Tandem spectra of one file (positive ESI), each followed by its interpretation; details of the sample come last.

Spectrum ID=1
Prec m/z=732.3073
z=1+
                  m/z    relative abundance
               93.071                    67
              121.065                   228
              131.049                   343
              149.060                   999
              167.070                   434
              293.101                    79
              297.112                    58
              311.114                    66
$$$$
Likely formula C33H46O17 ([M+NH4]+, ion C33H50NO17+). It comes off at 184 s.
Assigned peaks: m/z 311.114 C15H19O7+; m/z 297.112 C18H17O4+; m/z 293.101 C15H17O6+; m/z 167.070 C9H11O3+; m/z 149.060 C9H9O2+; m/z 131.049 C9H7O+; m/z 121.065 C8H9O+; m/z 93.071 C7H9+

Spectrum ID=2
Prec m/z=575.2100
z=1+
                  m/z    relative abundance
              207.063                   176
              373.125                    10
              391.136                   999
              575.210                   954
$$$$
Likely formula C27H36O12 ([M+Na]+, ion C27H36NaO12+). Class: Carboxylic acids and derivatives. It comes off at 185 s.
Assigned peaks: m/z 575.210 C27H36NaO12+ precursor; m/z 391.136 C18H24NaO8+; m/z 207.063 C9H12NaO4+

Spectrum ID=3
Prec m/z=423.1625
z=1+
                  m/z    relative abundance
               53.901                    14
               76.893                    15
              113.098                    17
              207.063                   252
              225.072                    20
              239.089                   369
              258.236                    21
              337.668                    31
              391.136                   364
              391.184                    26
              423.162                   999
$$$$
Likely formula C19H28O9 ([M+Na]+, ion C19H28NaO9+). It comes off at 184 s.
Assigned peaks: m/z 423.162 C19H28NaO9+ precursor; m/z 391.136 C18H24NaO8+ loss of CH4O; m/z 239.089 C10H16NaO5+; m/z 207.063 C9H12NaO4+

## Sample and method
Source: Aucuba japonica
Mass spectrometer: Orbitrap Fusion
Setting: botanical garden, adult live plants
Material: leaf
Study: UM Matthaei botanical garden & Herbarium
